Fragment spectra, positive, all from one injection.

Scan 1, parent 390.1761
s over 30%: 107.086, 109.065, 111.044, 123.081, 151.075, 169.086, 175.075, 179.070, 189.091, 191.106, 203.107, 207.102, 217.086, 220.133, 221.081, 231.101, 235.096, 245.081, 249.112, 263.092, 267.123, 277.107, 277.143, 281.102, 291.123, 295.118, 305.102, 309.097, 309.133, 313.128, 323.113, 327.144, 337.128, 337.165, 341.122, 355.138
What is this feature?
Ion formula C17H28NO9+; adduct and structure open. RT = 5.3 min.
Annotated peaks: m/z 327.144 C16H23O7+ | m/z 323.113 C16H19O7+ | m/z 309.133 C16H21O6+ | m/z 309.097 C15H17O7+ | m/z 305.102 C16H17O6+ | m/z 295.118 C15H19O6+ | m/z 291.123 C16H19O5+ | m/z 281.102 C14H17O6+ | m/z 277.143 C16H21O4+ | m/z 277.107 C15H17O5+ | m/z 267.123 C14H19O5+ | m/z 263.092 C14H15O5+ | m/z 249.112 C14H17O4+ | m/z 245.081 C14H13O4+ | m/z 231.101 C14H15O3+ | m/z 220.133 C13H18NO2+ | m/z 207.102 C12H15O3+ | m/z 203.107 C13H15O2+ | m/z 191.106 C12H15O2+ | m/z 189.091 C12H13O2+ | m/z 179.070 C10H11O3+ | m/z 175.075 C11H11O2+ | m/z 169.086 C9H13O3+ | m/z 151.075 C9H11O2+ | m/z 123.081 C8H11O+ | m/z 111.044 C6H7O2+ | m/z 109.065 C7H9O+ | m/z 107.086 C8H11+

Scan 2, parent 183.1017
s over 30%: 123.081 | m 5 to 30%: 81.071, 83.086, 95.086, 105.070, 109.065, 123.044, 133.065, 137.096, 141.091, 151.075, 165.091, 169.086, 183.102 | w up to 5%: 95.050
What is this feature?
Ion formula C10H15O3+; adduct and structure open. RT = 5.5 min.
Annotated peaks: m/z 183.102 precursor | m/z 169.086 C9H13O3+ | m/z 165.091 C10H13O2+ | m/z 151.075 C9H11O2+ | m/z 141.091 C8H13O2+ | m/z 137.096 C9H13O+ | m/z 133.065 C9H9O+ | m/z 123.081 C8H11O+ | m/z 123.044 C7H7O2+ | m/z 109.065 C7H9O+ | m/z 105.070 C8H9+ | m/z 95.086 C7H11+ | m/z 95.050 C6H7O+ | m/z 83.086 C6H11+ | m/z 81.071 C6H9+

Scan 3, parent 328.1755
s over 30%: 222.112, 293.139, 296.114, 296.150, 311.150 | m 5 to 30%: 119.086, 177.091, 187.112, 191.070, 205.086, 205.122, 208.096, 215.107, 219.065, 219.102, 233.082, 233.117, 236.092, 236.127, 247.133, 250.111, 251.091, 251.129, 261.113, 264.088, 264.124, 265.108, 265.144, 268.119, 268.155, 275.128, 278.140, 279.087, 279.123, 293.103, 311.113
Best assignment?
Ion formula C16H26NO6+; adduct and structure open. RT = 5.5 min.
Annotated peaks: m/z 311.150 C16H23O6+ | m/z 296.150 C15H22NO5+ | m/z 293.139 C16H21O5+ | m/z 279.123 C15H19O5+ | m/z 278.140 C15H20NO4+ | m/z 275.128 C16H19O4+ | m/z 268.155 C14H22NO4+ | m/z 268.119 C13H18NO5+ | m/z 265.144 C15H21O4+ | m/z 265.108 C14H17O5+ | m/z 264.124 C14H18NO4+ | m/z 261.113 C15H17O4+ | m/z 251.129 C14H19O4+ | m/z 247.133 C15H19O3+ | m/z 233.117 C14H17O3+ | m/z 233.082 C13H13O4+ | m/z 222.112 C12H16NO3+ | m/z 219.102 C13H15O3+ | m/z 215.107 C14H15O2+ | m/z 205.122 C13H17O2+ | m/z 187.112 C13H15O+ | m/z 177.091 C11H13O2+ | m/z 119.086 C9H11+

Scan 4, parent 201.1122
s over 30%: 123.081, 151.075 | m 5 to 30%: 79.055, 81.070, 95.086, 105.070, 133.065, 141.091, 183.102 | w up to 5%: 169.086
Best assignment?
Ion formula C10H17O4+; adduct and structure open. RT = 5.7 min.
Annotated peaks: m/z 183.102 C10H15O3+ | m/z 169.086 C9H13O3+ | m/z 151.075 C9H11O2+ | m/z 141.091 C8H13O2+ | m/z 133.065 C9H9O+ | m/z 123.081 C8H11O+ | m/z 105.070 C8H9+ | m/z 95.086 C7H11+ | m/z 81.070 C6H9+ | m/z 79.055 C6H7+

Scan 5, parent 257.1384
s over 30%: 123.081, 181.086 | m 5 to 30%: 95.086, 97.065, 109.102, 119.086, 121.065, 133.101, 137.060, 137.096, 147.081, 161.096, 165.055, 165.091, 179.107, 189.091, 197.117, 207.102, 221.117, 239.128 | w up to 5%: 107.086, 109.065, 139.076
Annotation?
Ion formula C13H21O5+; adduct and structure open. RT = 5.8 min.
Annotated peaks: m/z 239.128 C13H19O4+ | m/z 221.117 C13H17O3+ | m/z 207.102 C12H15O3+ | m/z 197.117 C11H17O3+ | m/z 189.091 C12H13O2+ | m/z 181.086 C10H13O3+ | m/z 179.107 C11H15O2+ | m/z 165.091 C10H13O2+ | m/z 161.096 C11H13O+ | m/z 147.081 C10H11O+ | m/z 139.076 C8H11O2+ | m/z 137.096 C9H13O+ | m/z 137.060 C8H9O2+ | m/z 133.101 C10H13+ | m/z 123.081 C8H11O+ | m/z 121.065 C8H9O+ | m/z 119.086 C9H11+ | m/z 109.102 C8H13+ | m/z 109.065 C7H9O+ | m/z 107.086 C8H11+ | m/z 97.065 C6H9O+ | m/z 95.086 C7H11+

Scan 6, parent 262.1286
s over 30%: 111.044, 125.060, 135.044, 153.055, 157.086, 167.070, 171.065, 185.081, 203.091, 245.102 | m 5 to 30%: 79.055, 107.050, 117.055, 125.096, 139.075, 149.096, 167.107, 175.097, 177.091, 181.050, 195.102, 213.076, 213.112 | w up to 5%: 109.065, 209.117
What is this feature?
Ion formula C11H20NO6+; adduct and structure open. RT = 5.9 min.
Annotated peaks: m/z 245.102 C11H17O6+ | m/z 213.076 C10H13O5+ | m/z 203.091 C9H15O5+ | m/z 185.081 C9H13O4+ | m/z 181.050 C9H9O4+ | m/z 175.097 C8H15O4+ | m/z 171.065 C8H11O4+ | m/z 167.107 C10H15O2+ | m/z 167.070 C9H11O3+ | m/z 157.086 C8H13O3+ | m/z 153.055 C8H9O3+ | m/z 149.096 C10H13O+ | m/z 139.075 C8H11O2+ | m/z 135.044 C8H7O2+ | m/z 125.096 C8H13O+ | m/z 125.060 C7H9O2+ | m/z 117.055 C5H9O3+ | m/z 111.044 C6H7O2+ | m/z 109.065 C7H9O+ | m/z 107.050 C7H7O+ | m/z 79.055 C6H7+

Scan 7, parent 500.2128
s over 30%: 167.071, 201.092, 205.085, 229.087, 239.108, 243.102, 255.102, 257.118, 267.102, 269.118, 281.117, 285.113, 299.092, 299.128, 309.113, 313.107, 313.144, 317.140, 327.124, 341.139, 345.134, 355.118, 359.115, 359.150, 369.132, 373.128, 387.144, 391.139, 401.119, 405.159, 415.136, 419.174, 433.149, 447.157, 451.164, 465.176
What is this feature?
Ion C23H34NO11+, likely [M+NH4]+ of C23H30O11; structure open. RT = 5.9 min.
Annotated peaks: m/z 465.176 C23H29O10+ | m/z 433.149 C22H25O9+ | m/z 391.139 C20H23O8+ | m/z 387.144 C21H23O7+ | m/z 373.128 C20H21O7+ | m/z 359.150 C20H23O6+ | m/z 355.118 C20H19O6+ | m/z 341.139 C20H21O5+ | m/z 317.140 C18H21O5+ | m/z 269.118 C17H17O3+ | m/z 267.102 C17H15O3+ | m/z 257.118 C16H17O3+ | m/z 255.102 C16H15O3+ | m/z 243.102 C15H15O3+ | m/z 239.108 C16H15O2+ | m/z 229.087 C14H13O3+ | m/z 201.092 C13H13O2+ | m/z 167.071 C9H11O3+

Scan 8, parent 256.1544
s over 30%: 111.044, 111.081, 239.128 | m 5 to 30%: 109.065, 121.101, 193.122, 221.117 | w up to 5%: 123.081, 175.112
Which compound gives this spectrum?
Ion formula C13H22NO4+; adduct and structure open. RT = 5.9 min.
Annotated peaks: m/z 239.128 C13H19O4+ | m/z 221.117 C13H17O3+ | m/z 193.122 C12H17O2+ | m/z 175.112 C12H15O+ | m/z 123.081 C8H11O+ | m/z 121.101 C9H13+ | m/z 111.081 C7H11O+ | m/z 111.044 C6H7O2+ | m/z 109.065 C7H9O+

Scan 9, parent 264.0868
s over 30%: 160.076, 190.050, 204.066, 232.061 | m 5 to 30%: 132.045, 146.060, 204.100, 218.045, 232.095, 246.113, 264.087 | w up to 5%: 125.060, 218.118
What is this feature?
Ion formula C13H14NO5+; adduct and structure open. RT = 6.0 min.
Annotated peaks: m/z 264.087 precursor | m/z 232.061 C12H10NO4+ | m/z 218.045 C11H8NO4+ | m/z 204.066 C11H10NO3+ | m/z 190.050 C10H8NO3+ | m/z 160.076 C10H10NO+ | m/z 146.060 C9H8NO+ | m/z 132.045 C8H6NO+ | m/z 125.060 C7H9O2+

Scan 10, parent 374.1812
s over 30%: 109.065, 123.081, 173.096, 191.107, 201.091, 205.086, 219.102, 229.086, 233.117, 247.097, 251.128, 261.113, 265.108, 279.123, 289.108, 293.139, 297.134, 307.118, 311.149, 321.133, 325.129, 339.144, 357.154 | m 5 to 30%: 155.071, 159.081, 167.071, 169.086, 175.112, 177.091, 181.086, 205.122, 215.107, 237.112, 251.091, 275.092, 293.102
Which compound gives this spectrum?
Ion C17H28NO8+, likely [M+NH4]+ of C17H24O8; structure open. RT = 6.1 min.
Annotated peaks: m/z 357.154 C17H25O8+ | m/z 339.144 C17H23O7+ | m/z 325.129 C16H21O7+ | m/z 321.133 C17H21O6+ | m/z 311.149 C16H23O6+ | m/z 307.118 C16H19O6+ | m/z 297.134 C15H21O6+ | m/z 293.139 C16H21O5+ | m/z 293.102 C15H17O6+ | m/z 289.108 C16H17O5+ | m/z 279.123 C15H19O5+ | m/z 275.092 C15H15O5+ | m/z 265.108 C14H17O5+ | m/z 261.113 C15H17O4+ | m/z 251.128 C14H19O4+ | m/z 247.097 C14H15O4+ | m/z 237.112 C13H17O4+ | m/z 233.117 C14H17O3+ | m/z 229.086 C14H13O3+ | m/z 215.107 C14H15O2+ | m/z 205.122 C13H17O2+ | m/z 205.086 C12H13O3+ | m/z 201.091 C13H13O2+ | m/z 191.107 C12H15O2+ | m/z 181.086 C10H13O3+ | m/z 177.091 C11H13O2+ | m/z 175.112 C12H15O+ | m/z 173.096 C12H13O+ | m/z 169.086 C9H13O3+ | m/z 167.071 C9H11O3+ | m/z 159.081 C11H11O+ | m/z 155.071 C8H11O3+ | m/z 123.081 C8H11O+ | m/z 109.065 C7H9O+

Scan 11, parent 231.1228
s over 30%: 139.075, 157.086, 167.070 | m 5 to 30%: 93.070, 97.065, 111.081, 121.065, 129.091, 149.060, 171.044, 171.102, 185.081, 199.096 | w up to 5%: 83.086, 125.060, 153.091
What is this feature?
Ion C11H19O5+, likely [M+H]+ of C11H18O5; structure open. RT = 6.2 min.
Annotated peaks: m/z 199.096 C10H15O4+ | m/z 185.081 C9H13O4+ | m/z 171.102 C9H15O3+ | m/z 167.070 C9H11O3+ | m/z 157.086 C8H13O3+ | m/z 153.091 C9H13O2+ | m/z 149.060 C9H9O2+ | m/z 139.075 C8H11O2+ | m/z 129.091 C7H13O2+ | m/z 125.060 C7H9O2+ | m/z 121.065 C8H9O+ | m/z 111.081 C7H11O+ | m/z 97.065 C6H9O+ | m/z 93.070 C7H9+ | m/z 83.086 C6H11+
Possible structures for C11H18O5 [M+H]+ (probability): dimethyl 4-oxononanedioate, COC(=O)CCCCC(=O)CCC(=O)OC 0.18 | something else 0.82

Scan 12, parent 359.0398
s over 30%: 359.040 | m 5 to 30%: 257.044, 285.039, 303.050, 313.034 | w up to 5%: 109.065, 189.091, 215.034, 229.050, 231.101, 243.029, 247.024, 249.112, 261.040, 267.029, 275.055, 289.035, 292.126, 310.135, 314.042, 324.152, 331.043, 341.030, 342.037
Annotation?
Ion C17H11O9+, likely [M+H]+ of C17H10O9; structure open. RT = 6.3 min.
Annotated peaks: m/z 359.040 precursor | m/z 342.037 C17H10O8+• | m/z 341.030 C17H9O8+ | m/z 313.034 C16H9O7+ | m/z 303.050 C15H11O7+ | m/z 289.035 C14H9O7+ | m/z 285.039 C15H9O6+ | m/z 275.055 C14H11O6+ | m/z 261.040 C13H9O6+ | m/z 257.044 C14H9O5+ | m/z 247.024 C12H7O6+ | m/z 243.029 C13H7O5+ | m/z 229.050 C13H9O4+ | m/z 215.034 C12H7O4+

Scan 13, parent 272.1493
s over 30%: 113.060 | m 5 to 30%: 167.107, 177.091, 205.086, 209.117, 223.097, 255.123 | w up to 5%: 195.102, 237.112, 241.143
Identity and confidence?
Ion C13H22NO5+, likely [M+NH4]+ of C13H18O5; structure open. RT = 6.3 min.
Annotated peaks: m/z 255.123 C13H19O5+ | m/z 237.112 C13H17O4+ | m/z 223.097 C12H15O4+ | m/z 209.117 C12H17O3+ | m/z 205.086 C12H13O3+ | m/z 195.102 C11H15O3+ | m/z 177.091 C11H13O2+ | m/z 167.107 C10H15O2+ | m/z 113.060 C6H9O2+

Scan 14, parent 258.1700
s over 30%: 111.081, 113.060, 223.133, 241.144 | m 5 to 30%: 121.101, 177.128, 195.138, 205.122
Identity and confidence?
Ion formula C13H24NO4+; adduct and structure open. RT = 6.4 min.
Annotated peaks: m/z 241.144 C13H21O4+ | m/z 223.133 C13H19O3+ | m/z 205.122 C13H17O2+ | m/z 195.138 C12H19O2+ | m/z 177.128 C12H17O+ | m/z 121.101 C9H13+ | m/z 113.060 C6H9O2+ | m/z 111.081 C7H11O+

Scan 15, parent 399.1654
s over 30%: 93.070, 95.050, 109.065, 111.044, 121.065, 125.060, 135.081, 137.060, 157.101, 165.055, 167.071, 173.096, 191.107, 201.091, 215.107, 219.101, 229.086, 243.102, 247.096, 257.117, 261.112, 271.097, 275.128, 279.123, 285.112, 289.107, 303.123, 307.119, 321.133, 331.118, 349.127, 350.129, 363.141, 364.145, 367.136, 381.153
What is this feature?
Ion formula C19H27O9+; adduct and structure open. RT = 6.5 min.
Annotated peaks: m/z 331.118 C18H19O6+ | m/z 321.133 C17H21O6+ | m/z 307.119 C16H19O6+ | m/z 303.123 C17H19O5+ | m/z 289.107 C16H17O5+ | m/z 285.112 C17H17O4+ | m/z 279.123 C15H19O5+ | m/z 275.128 C16H19O4+ | m/z 271.097 C16H15O4+ | m/z 261.112 C15H17O4+ | m/z 257.117 C16H17O3+ | m/z 247.096 C14H15O4+ | m/z 215.107 C14H15O2+ | m/z 201.091 C13H13O2+ | m/z 191.107 C12H15O2+ | m/z 173.096 C12H13O+ | m/z 167.071 C9H11O3+ | m/z 165.055 C9H9O3+ | m/z 157.101 C12H13+ | m/z 137.060 C8H9O2+ | m/z 135.081 C9H11O+ | m/z 125.060 C7H9O2+ | m/z 121.065 C8H9O+ | m/z 111.044 C6H7O2+ | m/z 109.065 C7H9O+ | m/z 95.050 C6H7O+ | m/z 93.070 C7H9+

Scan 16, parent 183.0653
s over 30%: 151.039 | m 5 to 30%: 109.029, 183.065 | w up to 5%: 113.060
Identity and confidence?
Ion C9H11O4+, likely [M+H]+ of C9H10O4; structure open. RT = 6.6 min.
Annotated peaks: m/z 183.065 precursor | m/z 151.039 C8H7O3+ | m/z 113.060 C6H9O2+ | m/z 109.029 C6H5O2+

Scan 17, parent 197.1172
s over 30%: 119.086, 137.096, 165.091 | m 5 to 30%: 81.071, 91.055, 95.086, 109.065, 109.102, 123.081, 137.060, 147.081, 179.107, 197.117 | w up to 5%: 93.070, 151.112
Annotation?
Ion formula C11H17O3+; adduct and structure open. RT = 6.6 min.
Annotated peaks: m/z 197.117 precursor | m/z 179.107 C11H15O2+ | m/z 165.091 C10H13O2+ | m/z 151.112 C10H15O+ | m/z 147.081 C10H11O+ | m/z 137.096 C9H13O+ | m/z 137.060 C8H9O2+ | m/z 123.081 C8H11O+ | m/z 119.086 C9H11+ | m/z 109.102 C8H13+ | m/z 109.065 C7H9O+ | m/z 95.086 C7H11+ | m/z 93.070 C7H9+ | m/z 91.055 C7H7+ | m/z 81.071 C6H9+

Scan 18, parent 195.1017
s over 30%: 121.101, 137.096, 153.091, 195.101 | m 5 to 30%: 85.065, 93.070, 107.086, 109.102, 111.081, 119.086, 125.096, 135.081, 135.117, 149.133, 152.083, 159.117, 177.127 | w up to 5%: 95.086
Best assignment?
Ion formula C11H15O3+; adduct and structure open. RT = 6.7 min.
Annotated peaks: m/z 195.101 precursor | m/z 153.091 C9H13O2+ | m/z 152.083 C9H12O2+• | m/z 137.096 C9H13O+ | m/z 135.081 C9H11O+ | m/z 125.096 C8H13O+ | m/z 121.101 C9H13+ | m/z 119.086 C9H11+ | m/z 111.081 C7H11O+ | m/z 109.102 C8H13+ | m/z 107.086 C8H11+ | m/z 95.086 C7H11+ | m/z 93.070 C7H9+ | m/z 85.065 C5H9O+

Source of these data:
Source given for the study: environmental samples
Instrument: Q Exactive
Sample: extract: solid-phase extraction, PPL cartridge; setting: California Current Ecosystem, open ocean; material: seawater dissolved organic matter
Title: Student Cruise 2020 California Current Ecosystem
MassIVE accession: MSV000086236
